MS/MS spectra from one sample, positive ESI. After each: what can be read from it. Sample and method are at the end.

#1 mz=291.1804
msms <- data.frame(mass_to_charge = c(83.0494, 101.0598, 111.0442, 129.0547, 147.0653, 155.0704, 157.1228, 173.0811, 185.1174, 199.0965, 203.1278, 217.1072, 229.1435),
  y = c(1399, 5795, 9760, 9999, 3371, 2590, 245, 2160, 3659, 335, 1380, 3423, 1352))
C14H27O6+; most likely C14H26O6 as [M+H]+. No structure assigned. Likely class: Fatty Acyls. Eluted at 473 s.
Fragment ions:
229.1435: C12H21O4+ (loss of C2H6O2)
217.1072: C10H17O5+ (loss of C4H10O)
203.1278: C10H19O4+ (loss of C4H8O2)
185.1174: C10H17O3+
173.0811: C8H13O4+
155.0704: C8H11O3+
147.0653: C6H11O4+
129.0547: C6H9O3+
111.0442: C6H7O2+
101.0598: C5H9O2+
83.0494: C5H7O+

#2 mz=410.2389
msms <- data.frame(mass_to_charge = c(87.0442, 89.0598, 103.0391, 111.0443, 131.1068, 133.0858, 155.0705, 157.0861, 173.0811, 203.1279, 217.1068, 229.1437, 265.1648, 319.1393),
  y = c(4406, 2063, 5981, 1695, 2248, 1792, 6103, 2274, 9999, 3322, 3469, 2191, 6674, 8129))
C18H36NO9+; most likely C18H32O9 as [M+NH4]+. No structure assigned. Likely class: Carboxylic acids and derivatives. Eluted at 474 s.
Fragment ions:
265.1648: C12H25O6+
229.1437: C12H21O4+
217.1068: C10H17O5+
203.1279: C10H19O4+
173.0811: C8H13O4+
157.0861: C8H13O3+
155.0705: C8H11O3+
133.0858: C6H13O3+
131.1068: C7H15O2+
111.0443: C6H7O2+
103.0391: C4H7O3+
89.0598: C4H9O2+
87.0442: C4H7O2+

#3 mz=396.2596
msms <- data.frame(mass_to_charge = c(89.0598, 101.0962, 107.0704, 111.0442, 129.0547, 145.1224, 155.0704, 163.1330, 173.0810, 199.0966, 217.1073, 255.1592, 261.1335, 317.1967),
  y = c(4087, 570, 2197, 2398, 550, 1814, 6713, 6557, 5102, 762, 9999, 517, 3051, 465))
C18H38NO8+; most likely C18H34O8 as [M+NH4]+. No structure assigned. Eluted at 474 s.
Fragment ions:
317.1967: C16H29O6+ (loss of C2H9NO2)
217.1073: C10H17O5+
199.0966: C10H15O4+
173.0810: C8H13O4+
163.1330: C8H19O3+
155.0704: C8H11O3+
145.1224: C8H17O2+
129.0547: C6H9O3+
111.0442: C6H7O2+
107.0704: C4H11O3+
101.0962: C6H13O+
89.0598: C4H9O2+
Ranked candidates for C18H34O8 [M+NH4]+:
CCCCOCCOCCOC(=O)CCCCC(=O)OCCOCCO (in silico) (0.19)
not listed (0.81)

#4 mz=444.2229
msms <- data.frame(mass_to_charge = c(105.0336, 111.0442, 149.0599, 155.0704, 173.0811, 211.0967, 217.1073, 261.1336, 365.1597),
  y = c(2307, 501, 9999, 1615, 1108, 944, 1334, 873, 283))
C21H34NO9+; most likely C21H30O9 as [M+NH4]+. No structure assigned. Likely class: Benzene and substituted derivatives. Eluted at 487 s.
Fragment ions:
261.1336: C12H21O6+
217.1073: C10H17O5+
211.0967: C11H15O4+
173.0811: C8H13O4+
155.0704: C8H11O3+
149.0599: C9H9O2+
111.0442: C6H7O2+
105.0336: C7H5O+
Ranked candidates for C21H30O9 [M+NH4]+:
O=C(CCCCC(=O)OCCOCCOC(=O)c1ccccc1)OCCOCCO (in silico) (0.13)
O=C(O)CCCCC(=O)OCCOCCOCCOCCOC(=O)c1ccccc1 (0.08)
not listed (0.79)

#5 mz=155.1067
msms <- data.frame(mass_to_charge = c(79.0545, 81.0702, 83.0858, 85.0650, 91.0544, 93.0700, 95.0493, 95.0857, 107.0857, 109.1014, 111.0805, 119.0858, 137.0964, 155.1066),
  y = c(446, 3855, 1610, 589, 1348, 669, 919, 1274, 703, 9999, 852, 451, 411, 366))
Ion formula C9H15O2+; adduct and structure open. Eluted at 488 s.
Fragment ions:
155.1066: C9H15O2+ (precursor)
137.0964: C9H13O+ (loss of H2O)
119.0858: C9H11+ (loss of 2 H2O)
111.0805: C7H11O+ (loss of C2H4O)
109.1014: C8H13+ (loss of CH2O2)
107.0857: C8H11+ (loss of CH4O2)
95.0857: C7H11+ (loss of C2H4O2)
95.0493: C6H7O+ (loss of C3H8O)
93.0700: C7H9+ (loss of C2H6O2)
91.0544: C7H7+ (loss of C2H8O2)
85.0650: C5H9O+ (loss of C4H6O)
83.0858: C6H11+ (loss of C3H4O2)
81.0702: C6H9+ (loss of C3H6O2)
79.0545: C6H7+ (loss of C3H8O2)

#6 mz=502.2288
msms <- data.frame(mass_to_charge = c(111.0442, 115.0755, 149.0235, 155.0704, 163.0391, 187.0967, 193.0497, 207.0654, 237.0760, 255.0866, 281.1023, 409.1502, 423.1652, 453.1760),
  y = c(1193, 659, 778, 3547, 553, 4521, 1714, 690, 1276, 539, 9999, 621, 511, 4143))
C23H36NO11+; most likely C23H32O11 as [M+NH4]+. No structure assigned. Likely class: Carboxylic acids and derivatives. Eluted at 488 s.
Fragment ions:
453.1760: C22H29O10+ (loss of CH7NO)
423.1652: C21H27O9+ (loss of C2H9NO2)
409.1502: C20H25O9+ (loss of C3H11NO2)
281.1023: C14H17O6+
255.0866: C12H15O6+
237.0760: C12H13O5+
207.0654: C11H11O4+
193.0497: C10H9O4+
187.0967: C9H15O4+
163.0391: C9H7O3+
155.0704: C8H11O3+
149.0235: C8H5O3+
115.0755: C6H11O2+
111.0442: C6H7O2+

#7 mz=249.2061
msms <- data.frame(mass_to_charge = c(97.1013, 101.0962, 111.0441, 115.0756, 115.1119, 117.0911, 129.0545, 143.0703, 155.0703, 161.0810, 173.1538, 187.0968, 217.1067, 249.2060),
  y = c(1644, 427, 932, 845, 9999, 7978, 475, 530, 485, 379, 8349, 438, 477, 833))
C13H29O4+; most likely C13H28O4 as [M+H]+. No structure assigned. Likely class: Organooxygen compounds. Eluted at 493 s.
Fragment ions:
249.2060: C13H29O4+ (precursor)
173.1538: C10H21O2+ (loss of C3H8O2)
117.0911: C6H13O2+
115.1119: C7H15O+
115.0756: C6H11O2+
101.0962: C6H13O+
97.1013: C7H13+

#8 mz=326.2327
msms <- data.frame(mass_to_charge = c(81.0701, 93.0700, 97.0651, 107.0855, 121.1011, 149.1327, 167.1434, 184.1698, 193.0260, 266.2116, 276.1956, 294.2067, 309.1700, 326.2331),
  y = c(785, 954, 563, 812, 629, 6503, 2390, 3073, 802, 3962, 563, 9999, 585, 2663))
Ion formula C18H32NO4+; adduct and structure open. Eluted at 494 s.
Fragment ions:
326.2331: C18H32NO4+ (precursor)
294.2067: C17H28NO3+ (loss of CH4O)
276.1956: C17H26NO2+ (loss of CH6O2)
266.2116: C16H28NO2+ (loss of C2H4O2)
184.1698: C11H22NO+
167.1434: C11H19O+
149.1327: C11H17+
121.1011: C9H13+
107.0855: C8H11+
97.0651: C6H9O+
93.0700: C7H9+
81.0701: C6H9+

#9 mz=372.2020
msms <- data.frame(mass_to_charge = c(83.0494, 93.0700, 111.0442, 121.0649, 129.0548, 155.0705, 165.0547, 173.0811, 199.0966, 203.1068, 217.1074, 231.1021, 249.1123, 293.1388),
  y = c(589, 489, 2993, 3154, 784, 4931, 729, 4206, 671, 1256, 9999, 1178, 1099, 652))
C18H30NO7+; most likely C18H26O7 as [M+NH4]+. No structure assigned. Likely class: Phenol ethers. Eluted at 496 s.
Fragment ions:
293.1388: C16H21O5+ (loss of C2H9NO2)
217.1074: C10H17O5+
203.1068: C13H15O2+
199.0966: C10H15O4+
173.0811: C8H13O4+
165.0547: C9H9O3+
155.0705: C8H11O3+
129.0548: C6H9O3+
121.0649: C8H9O+
111.0442: C6H7O2+
93.0700: C7H9+
83.0494: C5H7O+
Ranked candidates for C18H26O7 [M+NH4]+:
O=C(CCCCC(=O)OCCOc1ccccc1)OCCOCCO (in silico) (0.17)
not listed (0.83)

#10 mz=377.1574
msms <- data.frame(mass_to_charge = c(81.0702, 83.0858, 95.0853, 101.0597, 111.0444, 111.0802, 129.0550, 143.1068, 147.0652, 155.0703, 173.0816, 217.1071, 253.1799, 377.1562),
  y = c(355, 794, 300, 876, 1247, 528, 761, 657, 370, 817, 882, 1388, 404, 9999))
C18H26NaO7+; most likely C18H26O7 as [M+Na]+. No structure assigned. Another ion of the same compound would help confirm this. Eluted at 496 s.
Fragment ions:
377.1562: C18H26NaO7+ (precursor)
253.1799: C15H25O3+
217.1071: C10H17O5+
173.0816: C8H13O4+
155.0703: C8H11O3+
147.0652: C6H11O4+
143.1068: C8H15O2+
129.0550: C6H9O3+
111.0802: C7H11O+
111.0444: C6H7O2+
101.0597: C5H9O2+
95.0853: C7H11+
83.0858: C6H11+
81.0702: C6H9+

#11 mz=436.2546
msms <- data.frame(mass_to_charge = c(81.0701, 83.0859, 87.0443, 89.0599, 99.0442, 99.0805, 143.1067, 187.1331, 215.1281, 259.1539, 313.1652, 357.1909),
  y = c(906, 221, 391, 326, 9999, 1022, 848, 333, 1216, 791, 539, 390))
C20H38NO9+; most likely C20H34O9 as [M+NH4]+. No structure assigned. Eluted at 497 s.
Fragment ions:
259.1539: C13H23O5+
215.1281: C11H19O4+
143.1067: C8H15O2+
99.0805: C6H11O+
99.0442: C5H7O2+
81.0701: C6H9+

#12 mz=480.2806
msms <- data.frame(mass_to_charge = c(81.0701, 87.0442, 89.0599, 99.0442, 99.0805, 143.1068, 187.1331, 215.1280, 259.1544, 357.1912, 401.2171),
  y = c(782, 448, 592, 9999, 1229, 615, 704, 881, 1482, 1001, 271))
C22H42NO10+; most likely C22H38O10 as [M+NH4]+. No structure assigned. Eluted at 498 s.
Fragment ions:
259.1544: C13H23O5+
215.1280: C11H19O4+
187.1331: C10H19O3+
143.1068: C8H15O2+
99.0805: C6H11O+
99.0442: C5H7O2+
89.0599: C4H9O2+
87.0442: C4H7O2+
81.0701: C6H9+

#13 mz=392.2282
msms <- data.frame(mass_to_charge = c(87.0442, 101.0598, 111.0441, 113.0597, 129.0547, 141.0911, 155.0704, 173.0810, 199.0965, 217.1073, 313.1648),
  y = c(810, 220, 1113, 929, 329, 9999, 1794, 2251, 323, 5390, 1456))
C18H34NO8+; most likely C18H30O8 as [M+NH4]+. No structure assigned. Eluted at 501 s.
Fragment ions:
313.1648: C16H25O6+ (loss of C2H9NO2)
217.1073: C10H17O5+
173.0810: C8H13O4+
155.0704: C8H11O3+
141.0911: C8H13O2+
113.0597: C6H9O2+
111.0441: C6H7O2+
87.0442: C4H7O2+

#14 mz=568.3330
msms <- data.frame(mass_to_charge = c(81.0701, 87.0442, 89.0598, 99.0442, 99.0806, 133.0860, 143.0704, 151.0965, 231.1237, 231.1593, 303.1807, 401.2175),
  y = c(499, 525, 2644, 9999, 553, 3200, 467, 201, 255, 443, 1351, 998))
C26H50NO12+; most likely C26H46O12 as [M+NH4]+. No structure assigned. Likely class: Carboxylic acids and derivatives. Eluted at 501 s.
Fragment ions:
303.1807: C15H27O6+
231.1593: C12H23O4+
143.0704: C7H11O3+
133.0860: C6H13O3+
99.0806: C6H11O+
99.0442: C5H7O2+
89.0598: C4H9O2+
87.0442: C4H7O2+
81.0701: C6H9+

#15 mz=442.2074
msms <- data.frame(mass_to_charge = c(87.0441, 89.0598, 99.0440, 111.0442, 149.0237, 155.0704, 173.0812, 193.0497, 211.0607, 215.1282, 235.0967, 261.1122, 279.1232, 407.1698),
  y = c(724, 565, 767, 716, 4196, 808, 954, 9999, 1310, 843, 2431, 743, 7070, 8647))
C21H32NO9+; most likely C21H28O9 as [M+NH4]+. No structure assigned. Eluted at 503 s.
Fragment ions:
407.1698: C21H27O8+ (loss of H2O + NH3)
279.1232: C15H19O5+
261.1122: C15H17O4+
235.0967: C13H15O4+
215.1282: C11H19O4+
211.0607: C10H11O5+
193.0497: C10H9O4+
173.0812: C8H13O4+
155.0704: C8H11O3+
149.0237: C8H5O3+
111.0442: C6H7O2+
99.0440: C5H7O2+
89.0598: C4H9O2+
87.0441: C4H7O2+

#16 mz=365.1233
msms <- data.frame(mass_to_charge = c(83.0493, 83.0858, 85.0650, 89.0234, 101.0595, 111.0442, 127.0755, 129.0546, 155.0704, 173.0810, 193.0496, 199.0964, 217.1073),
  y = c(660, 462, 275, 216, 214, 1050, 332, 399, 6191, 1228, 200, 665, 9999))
Best ion formula, uncertain: C18H21O8+. Eluted at 504 s.
Fragment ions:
217.1073: C10H17O5+
199.0964: C10H15O4+
173.0810: C8H13O4+
155.0704: C8H11O3+
111.0442: C6H7O2+
83.0858: C6H11+
83.0493: C5H7O+

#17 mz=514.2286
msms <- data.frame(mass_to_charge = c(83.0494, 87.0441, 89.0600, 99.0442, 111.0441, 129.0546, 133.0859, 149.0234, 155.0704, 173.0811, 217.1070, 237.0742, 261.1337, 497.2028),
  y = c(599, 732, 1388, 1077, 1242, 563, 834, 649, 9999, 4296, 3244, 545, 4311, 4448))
C24H36NO11+; most likely C24H32O11 as [M+NH4]+. No structure assigned. Likely class: Carboxylic acids and derivatives. Eluted at 506 s.
Fragment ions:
497.2028: C24H33O11+ (loss of NH3)
261.1337: C12H21O6+
217.1070: C10H17O5+
173.0811: C8H13O4+
155.0704: C8H11O3+
149.0234: C8H5O3+
133.0859: C6H13O3+
129.0546: C6H9O3+
111.0441: C6H7O2+
99.0442: C5H7O2+
89.0600: C4H9O2+
87.0441: C4H7O2+
83.0494: C5H7O+

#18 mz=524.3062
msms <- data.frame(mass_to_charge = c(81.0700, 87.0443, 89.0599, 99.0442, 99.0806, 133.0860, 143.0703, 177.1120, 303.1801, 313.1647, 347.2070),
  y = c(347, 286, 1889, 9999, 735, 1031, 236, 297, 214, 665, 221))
C24H46NO11+; most likely C24H42O11 as [M+NH4]+. No structure assigned. Likely class: Organooxygen compounds. Eluted at 507 s.
Fragment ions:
133.0860: C6H13O3+
99.0806: C6H11O+
99.0442: C5H7O2+
89.0599: C4H9O2+

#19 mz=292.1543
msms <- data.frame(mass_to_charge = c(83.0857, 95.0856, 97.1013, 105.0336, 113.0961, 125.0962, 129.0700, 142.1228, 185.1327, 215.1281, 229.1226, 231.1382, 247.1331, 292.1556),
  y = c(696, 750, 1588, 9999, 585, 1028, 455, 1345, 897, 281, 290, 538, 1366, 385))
Ion formula C16H22NO4+; adduct and structure open. Eluted at 509 s.
Fragment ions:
292.1556: C16H22NO4+ (precursor)
247.1331: C15H19O3+ (loss of CH3NO)
231.1382: C15H19O2+ (loss of CH3NO2)
185.1327: C14H17+
142.1228: C8H16NO+
129.0700: C10H9+
125.0962: C8H13O+
113.0961: C7H13O+
105.0336: C7H5O+
97.1013: C7H13+
95.0856: C7H11+
83.0857: C6H11+

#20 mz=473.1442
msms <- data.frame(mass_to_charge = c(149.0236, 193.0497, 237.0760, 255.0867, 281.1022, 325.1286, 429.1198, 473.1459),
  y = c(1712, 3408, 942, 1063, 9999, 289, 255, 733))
Best ion formula, uncertain: C24H25O10+. Eluted at 511 s.
Fragment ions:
473.1459: C24H25O10+ (precursor)
281.1022: C14H17O6+
255.0867: C12H15O6+
237.0760: C12H13O5+
193.0497: C10H9O4+
149.0236: C8H5O3+

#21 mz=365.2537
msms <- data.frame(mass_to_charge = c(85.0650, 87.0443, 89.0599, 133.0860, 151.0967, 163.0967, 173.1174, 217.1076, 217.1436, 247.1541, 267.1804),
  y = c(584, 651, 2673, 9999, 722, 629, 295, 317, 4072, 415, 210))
C18H37O7+; most likely C18H36O7 as [M+H]+. No structure assigned. Eluted at 512 s.
Fragment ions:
247.1541: C12H23O5+
217.1436: C11H21O4+
163.0967: C7H15O4+
151.0967: C6H15O4+
133.0860: C6H13O3+
89.0599: C4H9O2+
87.0443: C4H7O2+
85.0650: C5H9O+

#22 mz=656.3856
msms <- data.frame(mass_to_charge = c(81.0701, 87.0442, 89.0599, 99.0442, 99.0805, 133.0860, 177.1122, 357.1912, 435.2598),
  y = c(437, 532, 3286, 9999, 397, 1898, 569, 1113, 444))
C30H58NO14+; most likely C30H54O14 as [M+NH4]+. No structure assigned. Likely class: Carboxylic acids and derivatives. Eluted at 513 s.
Fragment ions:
435.2598: C21H39O9+
357.1912: C18H29O7+
177.1122: C8H17O4+
133.0860: C6H13O3+
99.0442: C5H7O2+
89.0599: C4H9O2+
87.0442: C4H7O2+
81.0701: C6H9+

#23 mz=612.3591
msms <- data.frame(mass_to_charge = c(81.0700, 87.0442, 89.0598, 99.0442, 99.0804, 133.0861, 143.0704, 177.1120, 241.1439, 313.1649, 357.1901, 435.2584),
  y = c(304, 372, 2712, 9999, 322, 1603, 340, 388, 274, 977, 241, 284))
C28H54NO13+; most likely C28H50O13 as [M+NH4]+. No structure assigned. Likely class: Carboxylic acids and derivatives. Eluted at 513 s.
Fragment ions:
313.1649: C16H25O6+
133.0861: C6H13O3+
99.0442: C5H7O2+
89.0598: C4H9O2+

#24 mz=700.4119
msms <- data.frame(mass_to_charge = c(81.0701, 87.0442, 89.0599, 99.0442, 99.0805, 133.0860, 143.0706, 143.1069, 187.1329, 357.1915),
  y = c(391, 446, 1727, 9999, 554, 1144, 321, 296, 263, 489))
C32H62NO15+; most likely C32H58O15 as [M+NH4]+. No structure assigned. Likely class: Carboxylic acids and derivatives. Eluted at 515 s.
Fragment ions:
357.1915: C18H29O7+
133.0860: C6H13O3+
99.0805: C6H11O+
99.0442: C5H7O2+
89.0599: C4H9O2+
87.0442: C4H7O2+

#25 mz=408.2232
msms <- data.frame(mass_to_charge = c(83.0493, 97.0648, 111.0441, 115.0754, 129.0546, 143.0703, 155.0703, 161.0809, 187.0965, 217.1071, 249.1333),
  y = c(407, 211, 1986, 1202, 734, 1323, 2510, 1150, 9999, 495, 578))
C18H34NO9+; most likely C18H30O9 as [M+NH4]+. No structure assigned. Likely class: Carboxylic acids and derivatives. Eluted at 517 s.
Fragment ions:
249.1333: C11H21O6+
217.1071: C10H17O5+
187.0965: C9H15O4+
161.0809: C7H13O4+
155.0703: C8H11O3+
143.0703: C7H11O3+
129.0546: C6H9O3+
115.0754: C6H11O2+
111.0441: C6H7O2+
83.0493: C5H7O+
Ranked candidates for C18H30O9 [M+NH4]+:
COC(=O)CCCCC(=O)OCCOCCOC(=O)CCCCC(=O)OC (in silico) (0.16)
CCCC(C(=O)OC)C(=O)OCCOCCOC(=O)C(CCC)C(=O)OC (0.05)
COC(=O)C(C(=O)OCCOCCOC(=O)C(C(=O)OC)C(C)C)C(C)C (0.05)
not listed (0.74)

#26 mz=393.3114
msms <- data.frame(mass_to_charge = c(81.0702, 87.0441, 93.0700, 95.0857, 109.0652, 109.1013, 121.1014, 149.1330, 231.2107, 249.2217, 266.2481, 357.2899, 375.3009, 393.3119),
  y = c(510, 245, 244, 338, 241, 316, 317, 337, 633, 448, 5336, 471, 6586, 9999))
Ion formula C23H41N2O3+; adduct and structure open. Eluted at 520 s.
Fragment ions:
393.3119: C23H41N2O3+ (precursor)
375.3009: C23H39N2O2+ (loss of H2O)
357.2899: C23H37N2O+ (loss of 2 H2O)
266.2481: C17H32NO+
249.2217: C17H29O+
231.2107: C17H27+
149.1330: C11H17+
121.1014: C9H13+
109.1013: C8H13+
95.0857: C7H11+
81.0702: C6H9+

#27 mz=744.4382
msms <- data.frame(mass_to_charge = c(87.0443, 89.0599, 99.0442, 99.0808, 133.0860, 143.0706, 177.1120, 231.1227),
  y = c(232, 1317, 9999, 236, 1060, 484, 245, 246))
C34H66NO16+; most likely C34H62O16 as [M+NH4]+. No structure assigned. Eluted at 522 s.
Fragment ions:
143.0706: C7H11O3+
133.0860: C6H13O3+
99.0442: C5H7O2+
89.0599: C4H9O2+

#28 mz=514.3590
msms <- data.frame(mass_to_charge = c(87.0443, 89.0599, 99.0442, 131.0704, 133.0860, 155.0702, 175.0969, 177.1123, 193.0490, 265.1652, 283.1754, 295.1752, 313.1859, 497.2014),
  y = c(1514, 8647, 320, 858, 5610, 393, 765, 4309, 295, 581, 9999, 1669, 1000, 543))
C24H52NO10+; most likely C24H48O10 as [M+NH4]+. No structure assigned. Eluted at 523 s.
Fragment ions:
313.1859: C13H29O8+
295.1752: C13H27O7+
283.1754: C12H27O7+
265.1652: C12H25O6+
177.1123: C8H17O4+
175.0969: C8H15O4+
133.0860: C6H13O3+
131.0704: C6H11O3+
89.0599: C4H9O2+
87.0443: C4H7O2+

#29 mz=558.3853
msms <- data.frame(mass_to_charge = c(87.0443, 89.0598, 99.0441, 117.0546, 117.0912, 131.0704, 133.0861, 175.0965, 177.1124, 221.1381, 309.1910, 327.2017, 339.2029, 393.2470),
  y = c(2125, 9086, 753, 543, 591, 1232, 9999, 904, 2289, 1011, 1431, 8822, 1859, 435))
C26H56NO11+; most likely C26H52O11 as [M+NH4]+. No structure assigned. Eluted at 527 s.
Fragment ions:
327.2017: C14H31O8+
309.1910: C14H29O7+
221.1381: C10H21O5+
177.1124: C8H17O4+
175.0965: C8H15O4+
133.0861: C6H13O3+
131.0704: C6H11O3+
117.0912: C6H13O2+
117.0546: C5H9O3+
99.0441: C5H7O2+
89.0598: C4H9O2+
87.0443: C4H7O2+

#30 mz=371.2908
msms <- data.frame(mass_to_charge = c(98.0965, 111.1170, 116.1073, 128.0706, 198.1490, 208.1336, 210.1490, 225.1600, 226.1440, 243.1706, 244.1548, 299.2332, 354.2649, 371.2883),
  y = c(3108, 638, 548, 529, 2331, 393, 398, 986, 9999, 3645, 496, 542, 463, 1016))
Ion formula C20H39N2O4+; adduct and structure open. Eluted at 527 s.
Fragment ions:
371.2883: C20H39N2O4+ (precursor)
354.2649: C20H36NO4+ (loss of NH3)
299.2332: C16H31N2O3+ (loss of C4H8O)
244.1548: C12H22NO4+
243.1706: C12H23N2O3+
226.1440: C12H20NO3+
225.1600: C12H21N2O2+
198.1490: C11H20NO2+
128.0706: C6H10NO2+
116.1073: C6H14NO+
111.1170: C8H15+
98.0965: C6H12N+

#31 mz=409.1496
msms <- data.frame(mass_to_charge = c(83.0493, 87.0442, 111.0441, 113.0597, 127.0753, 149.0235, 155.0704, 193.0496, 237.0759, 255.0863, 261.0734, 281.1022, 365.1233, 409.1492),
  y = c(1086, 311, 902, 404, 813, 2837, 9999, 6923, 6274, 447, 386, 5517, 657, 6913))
Ion formula C20H25O9+; adduct and structure open. Likely class: Carboxylic acids and derivatives. Eluted at 530 s.
Fragment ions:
409.1492: C20H25O9+ (precursor)
365.1233: C18H21O8+ (loss of C2H4O)
281.1022: C14H17O6+
255.0863: C12H15O6+
237.0759: C12H13O5+
193.0496: C10H9O4+
155.0704: C8H11O3+
149.0235: C8H5O3+
127.0753: C7H11O2+
113.0597: C6H9O2+
111.0441: C6H7O2+
83.0493: C5H7O+

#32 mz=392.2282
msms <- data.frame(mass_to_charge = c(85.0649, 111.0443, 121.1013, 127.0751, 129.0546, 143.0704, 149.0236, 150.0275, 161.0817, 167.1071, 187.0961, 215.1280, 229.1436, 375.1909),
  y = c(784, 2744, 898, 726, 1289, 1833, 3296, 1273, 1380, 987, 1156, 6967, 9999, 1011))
C18H34NO8+; most likely C18H30O8 as [M+NH4]+. No structure assigned. Likely class: Carboxylic acids and derivatives. Eluted at 531 s.
Fragment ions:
229.1436: C12H21O4+
215.1280: C11H19O4+
187.0961: C9H15O4+
167.1071: C10H15O2+
161.0817: C7H13O4+
149.0236: C8H5O3+
143.0704: C7H11O3+
129.0546: C6H9O3+
127.0751: C7H11O2+
121.1013: C9H13+
111.0443: C6H7O2+
85.0649: C5H9O+
Ranked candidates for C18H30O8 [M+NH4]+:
CC(C)(COC(=O)CCCCCC(=O)O)COC(=O)CCCCC(=O)O (in silico) (0.15)
not listed (0.85)

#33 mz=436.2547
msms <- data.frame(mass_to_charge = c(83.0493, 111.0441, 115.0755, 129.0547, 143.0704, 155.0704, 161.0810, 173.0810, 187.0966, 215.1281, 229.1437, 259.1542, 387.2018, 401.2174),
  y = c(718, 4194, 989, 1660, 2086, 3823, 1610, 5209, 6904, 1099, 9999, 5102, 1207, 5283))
C20H38NO9+; most likely C20H34O9 as [M+NH4]+. No structure assigned. Eluted at 532 s.
Fragment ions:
401.2174: C20H33O8+ (loss of H2O + NH3)
387.2018: C19H31O8+ (loss of CH7NO)
259.1542: C13H23O5+
229.1437: C12H21O4+
215.1281: C11H19O4+
187.0966: C9H15O4+
173.0810: C8H13O4+
161.0810: C7H13O4+
155.0704: C8H11O3+
143.0704: C7H11O3+
129.0547: C6H9O3+
115.0755: C6H11O2+
111.0441: C6H7O2+
83.0493: C5H7O+

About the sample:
Acquired on: Q Exactive
Study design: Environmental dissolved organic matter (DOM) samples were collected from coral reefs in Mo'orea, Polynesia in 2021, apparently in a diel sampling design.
Run details: run type: blank
Dataset: Moorea2021 Diel PearlJam Recharge
Tags: Coral reefs, DOM
